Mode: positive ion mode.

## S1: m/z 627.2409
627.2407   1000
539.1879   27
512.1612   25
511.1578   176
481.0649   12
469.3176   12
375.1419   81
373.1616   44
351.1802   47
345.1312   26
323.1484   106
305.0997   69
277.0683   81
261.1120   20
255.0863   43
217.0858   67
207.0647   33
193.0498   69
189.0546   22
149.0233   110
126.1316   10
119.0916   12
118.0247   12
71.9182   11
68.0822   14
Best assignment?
Ion C31H40NaO12+, likely [M+Na]+ of C31H40O12; structure open. (p = 0.93). tR 16.8 min.
Assigned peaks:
- 149.0233 = C8H5O3+
- 189.0546 = C11H9O3+
- 193.0498 = C10H9O4+
- 207.0647 = C11H11O4+
- 217.0858 = C13H13O3+
- 255.0863 = C12H15O6+
- 261.1120 = C15H17O4+
- 277.0683 = C12H14NaO6+
- 305.0997 = C14H18NaO6+
- 323.1484 = C17H23O6+
- 345.1312 = C17H22NaO6+
- 351.1802 = C19H27O6+
- 373.1616 = C19H26NaO6+
- 375.1419 = C18H24NaO7+
- 511.1578 = C25H28NaO10+ loss of C6H12O2
- 539.1879 = C27H32NaO10+ loss of C4H8O2
- 627.2407 = C31H40NaO12+ (precursor)

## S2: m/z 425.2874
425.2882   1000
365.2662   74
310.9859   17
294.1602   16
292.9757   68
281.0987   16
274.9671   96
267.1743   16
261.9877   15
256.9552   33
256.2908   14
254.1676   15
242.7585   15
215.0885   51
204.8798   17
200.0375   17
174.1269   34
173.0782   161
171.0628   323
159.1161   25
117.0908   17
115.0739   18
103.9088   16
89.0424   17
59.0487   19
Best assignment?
The ion is C22H42NaO6+. (p = 0.94). tR 16.8 min.
Assigned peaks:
- 59.0487 = C3H7O+
- 117.0908 = C6H13O2+
- 159.1161 = C12H15+
- 171.0628 = C6H12NaO4+
- 173.0782 = C6H14NaO4+
- 215.0885 = C8H16NaO5+
- 365.2662 = C20H38NaO4+ loss of C2H4O2
- 425.2882 = C22H42NaO6+ (precursor)
Structure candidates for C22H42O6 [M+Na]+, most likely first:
- Span 40, CCCCCCCCCCCCCCCC(=O)OCC(O)C1OCC(O)C1O (11%)
- none of these (89%)

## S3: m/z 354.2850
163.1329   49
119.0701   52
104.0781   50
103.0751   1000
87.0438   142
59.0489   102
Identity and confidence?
Ion C17H40NO6+, likely [M+NH4]+ of C17H36O6; structure open. (p = 0.94). tR 16.8 min.
Assigned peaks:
- 59.0489 = C3H7O+
- 87.0438 = C4H7O2+
- 103.0751 = C5H11O2+
- 119.0701 = C5H11O3+
- 163.1329 = C8H19O3+ loss of C9H21NO3
Structure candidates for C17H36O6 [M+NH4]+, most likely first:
- CCCCOCCOCCOCOCCOCCOCCCC (42%)
- none of these (58%)

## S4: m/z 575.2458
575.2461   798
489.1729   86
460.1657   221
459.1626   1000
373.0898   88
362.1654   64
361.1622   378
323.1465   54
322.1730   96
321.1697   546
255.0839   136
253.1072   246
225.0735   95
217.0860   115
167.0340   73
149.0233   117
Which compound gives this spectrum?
Ion C28H40NaO11+, likely [M+Na]+ of C28H40O11; structure open. (p = 0.95). tR 17.0 min.
Assigned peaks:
- 149.0233 = C8H5O3+
- 167.0340 = C8H7O4+
- 217.0860 = C13H13O3+
- 225.0735 = C9H14NaO5+
- 253.1072 = C13H17O5+
- 255.0839 = C10H16NaO6+
- 321.1697 = C18H25O5+
- 323.1465 = C15H24NaO6+
- 361.1622 = C18H26NaO6+
- 373.0898 = C17H18NaO8+
- 459.1626 = C22H28NaO9+ loss of C6H12O2
- 489.1729 = C23H30NaO10+ loss of C5H10O
- 575.2461 = C28H40NaO11+ (precursor)

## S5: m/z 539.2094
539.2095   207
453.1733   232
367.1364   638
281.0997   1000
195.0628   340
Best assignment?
The ion is C24H36NaO12+. (p = 1.00). tR 17.1 min.
Assigned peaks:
- 195.0628 = C8H12NaO4+
- 281.0997 = C12H18NaO6+
- 367.1364 = C16H24NaO8+ loss of C8H12O4
- 453.1733 = C20H30NaO10+ loss of C4H6O2
- 539.2095 = C24H36NaO12+ (precursor)

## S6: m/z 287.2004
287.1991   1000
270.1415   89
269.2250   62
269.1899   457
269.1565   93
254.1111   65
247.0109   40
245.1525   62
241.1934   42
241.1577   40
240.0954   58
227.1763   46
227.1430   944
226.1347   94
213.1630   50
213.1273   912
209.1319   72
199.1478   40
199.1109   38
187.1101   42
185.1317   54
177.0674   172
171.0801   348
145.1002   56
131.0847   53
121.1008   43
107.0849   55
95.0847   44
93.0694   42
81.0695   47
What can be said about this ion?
The ion is C19H27O2+. Class: Prenol lipids. (p = 1.00). tR 17.1 min.
Assigned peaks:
- 81.0695 = C6H9+
- 93.0694 = C7H9+ loss of C12H18O2
- 95.0847 = C7H11+ loss of C12H16O2
- 107.0849 = C8H11+ loss of C11H16O2
- 121.1008 = C9H13+ loss of C10H14O2
- 131.0847 = C10H11+ loss of C9H16O2
- 145.1002 = C11H13+ loss of C8H14O2
- 171.0801 = C12H11O+ loss of C7H16O
- 185.1317 = C14H17+ loss of C5H10O2
- 199.1109 = C14H15O+ loss of C5H12O
- 199.1478 = C15H19+ loss of C4H8O2
- 209.1319 = C16H17+ loss of C3H10O2
- 213.1273 = C15H17O+ loss of C4H10O
- 213.1630 = C16H21+ loss of C3H6O2
- 227.1430 = C16H19O+ loss of C3H8O
- 241.1577 = C17H21O+ loss of C2H6O
- 245.1525 = C16H21O2+ loss of C3H6
- 269.1899 = C19H25O+ loss of H2O
- 287.1991 = C19H27O2+ (precursor)

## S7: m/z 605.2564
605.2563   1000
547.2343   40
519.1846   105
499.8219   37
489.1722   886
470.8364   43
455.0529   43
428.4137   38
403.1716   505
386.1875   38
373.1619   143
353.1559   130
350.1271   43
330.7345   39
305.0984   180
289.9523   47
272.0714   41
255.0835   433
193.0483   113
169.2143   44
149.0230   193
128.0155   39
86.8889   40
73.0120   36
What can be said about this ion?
Ion C29H42NaO12+, likely [M+Na]+ of C29H42O12; structure open. (p = 0.90). tR 17.1 min.
Assigned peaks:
- 149.0230 = C8H5O3+
- 255.0835 = C10H16NaO6+
- 305.0984 = C14H18NaO6+
- 353.1559 = C16H26NaO7+
- 373.1619 = C19H26NaO6+
- 403.1716 = C20H28NaO7+
- 489.1722 = C23H30NaO10+ loss of C6H12O2
- 605.2563 = C29H42NaO12+ (precursor)

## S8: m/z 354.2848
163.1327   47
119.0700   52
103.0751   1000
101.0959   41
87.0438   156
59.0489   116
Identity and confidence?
Ion C17H40NO6+, likely [M+NH4]+ of C17H36O6; structure open. Class: Organooxygen compounds. (p = 0.95). tR 17.1 min.
Assigned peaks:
- 59.0489 = C3H7O+
- 87.0438 = C4H7O2+
- 101.0959 = C6H13O+
- 103.0751 = C5H11O2+
- 119.0700 = C5H11O3+
- 163.1327 = C8H19O3+ loss of C9H21NO3
Structure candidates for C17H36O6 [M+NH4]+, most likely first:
- CCCCOCCOCCOCOCCOCCOCCCC (42%)
- none of these (58%)

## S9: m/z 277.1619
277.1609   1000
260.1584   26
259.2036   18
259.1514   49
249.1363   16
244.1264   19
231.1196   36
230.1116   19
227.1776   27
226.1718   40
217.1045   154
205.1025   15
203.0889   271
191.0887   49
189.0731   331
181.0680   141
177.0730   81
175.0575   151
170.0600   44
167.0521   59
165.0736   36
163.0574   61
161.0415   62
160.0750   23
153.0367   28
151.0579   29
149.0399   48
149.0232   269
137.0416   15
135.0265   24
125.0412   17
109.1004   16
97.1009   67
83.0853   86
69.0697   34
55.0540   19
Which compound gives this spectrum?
The ion is C17H25OS+. (p = 0.91). tR 17.3 min.
Assigned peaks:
- 55.0540 = C4H7+
- 69.0697 = C5H9+
- 83.0853 = C6H11+ loss of C11H14OS
- 97.1009 = C7H13+ loss of C10H12OS
- 109.1004 = C8H13+ loss of C9H12OS
- 125.0412 = C7H9S+ loss of C10H16O
- 135.0265 = C8H7S+ loss of C9H18O
- 137.0416 = C8H9S+ loss of C9H16O
- 151.0579 = C9H11S+ loss of C8H14O
- 153.0367 = C8H9OS+ loss of C9H16
- 161.0415 = C10H9S+ loss of C7H16O
- 163.0574 = C10H11S+ loss of C7H14O
- 165.0736 = C10H13S+ loss of C7H12O
- 167.0521 = C9H11OS+ loss of C8H14
- 175.0575 = C11H11S+ loss of C6H14O
- 177.0730 = C11H13S+ loss of C6H12O
- 181.0680 = C10H13OS+ loss of C7H12
- 189.0731 = C12H13S+ loss of C5H12O
- 191.0887 = C12H15S+ loss of C5H10O
- 203.0889 = C13H15S+ loss of C4H10O
- 217.1045 = C14H17S+ loss of C3H8O
- 226.1718 = C17H22+•
- 231.1196 = C15H19S+ loss of C2H6O
- 259.1514 = C17H23S+ loss of H2O
- 277.1609 = C17H25OS+ (precursor)

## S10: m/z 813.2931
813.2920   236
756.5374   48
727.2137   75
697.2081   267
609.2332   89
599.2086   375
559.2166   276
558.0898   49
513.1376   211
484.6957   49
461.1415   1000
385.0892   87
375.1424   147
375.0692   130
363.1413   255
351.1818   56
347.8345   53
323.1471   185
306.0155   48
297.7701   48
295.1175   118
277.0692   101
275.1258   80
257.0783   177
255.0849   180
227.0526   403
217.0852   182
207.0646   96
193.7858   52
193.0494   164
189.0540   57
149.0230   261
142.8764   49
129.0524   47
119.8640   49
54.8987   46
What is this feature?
No confident match or formula. tR 17.3 min.

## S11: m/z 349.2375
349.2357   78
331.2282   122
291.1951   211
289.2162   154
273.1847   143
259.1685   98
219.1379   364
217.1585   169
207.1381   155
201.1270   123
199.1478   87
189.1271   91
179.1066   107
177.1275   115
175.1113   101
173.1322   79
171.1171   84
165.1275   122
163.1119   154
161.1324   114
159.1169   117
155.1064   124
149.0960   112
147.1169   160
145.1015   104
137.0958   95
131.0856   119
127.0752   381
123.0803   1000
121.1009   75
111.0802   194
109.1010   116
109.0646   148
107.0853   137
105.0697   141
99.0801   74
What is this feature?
The ion is C21H33O4+. (p = 1.00). tR 17.3 min.
Assigned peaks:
- 99.0801 = C6H11O+
- 105.0697 = C8H9+
- 107.0853 = C8H11+
- 109.0646 = C7H9O+
- 109.1010 = C8H13+
- 111.0802 = C7H11O+
- 121.1009 = C9H13+
- 123.0803 = C8H11O+
- 127.0752 = C7H11O2+
- 131.0856 = C10H11+
- 137.0958 = C9H13O+
- 145.1015 = C11H13+
- 147.1169 = C11H15+
- 149.0960 = C10H13O+
- 155.1064 = C9H15O2+ loss of C12H18O2
- 159.1169 = C12H15+ loss of C9H18O4
- 161.1324 = C12H17+ loss of C9H16O4
- 163.1119 = C11H15O+ loss of C10H18O3
- 165.1275 = C11H17O+ loss of C10H16O3
- 171.1171 = C13H15+ loss of C8H18O4
- 173.1322 = C13H17+ loss of C8H16O4
- 175.1113 = C12H15O+ loss of C9H18O3
- 177.1275 = C12H17O+ loss of C9H16O3
- 179.1066 = C11H15O2+ loss of C10H18O2
- 189.1271 = C13H17O+ loss of C8H16O3
- 199.1478 = C15H19+ loss of C6H14O4
- 201.1270 = C14H17O+ loss of C7H16O3
- 207.1381 = C13H19O2+ loss of C8H14O2
- 217.1585 = C15H21O+ loss of C6H12O3
- 219.1379 = C14H19O2+ loss of C7H14O2
- 259.1685 = C17H23O2+ loss of C4H10O2
- 273.1847 = C18H25O2+ loss of C3H8O2
- 289.2162 = C19H29O2+ loss of C2H4O2
- 291.1951 = C18H27O3+ loss of C3H6O
- 349.2357 = C21H33O4+ (precursor)

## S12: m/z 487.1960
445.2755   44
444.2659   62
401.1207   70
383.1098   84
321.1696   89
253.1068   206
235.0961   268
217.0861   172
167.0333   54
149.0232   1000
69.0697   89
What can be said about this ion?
The ion is C26H31O9+. (p = 0.94). tR 17.4 min.
Assigned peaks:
- 69.0697 = C5H9+
- 149.0232 = C8H5O3+
- 167.0333 = C8H7O4+
- 217.0861 = C13H13O3+
- 235.0961 = C13H15O4+
- 253.1068 = C13H17O5+
- 321.1696 = C18H25O5+ loss of C8H6O4

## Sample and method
Source given for the study: environmental samples
MS platform: Q Exactive
Preparation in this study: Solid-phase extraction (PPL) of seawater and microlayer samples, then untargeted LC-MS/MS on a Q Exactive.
Extract: solid-phase extraction (PPL)
Material: filter
Setting: seaspray mesocosm
Study: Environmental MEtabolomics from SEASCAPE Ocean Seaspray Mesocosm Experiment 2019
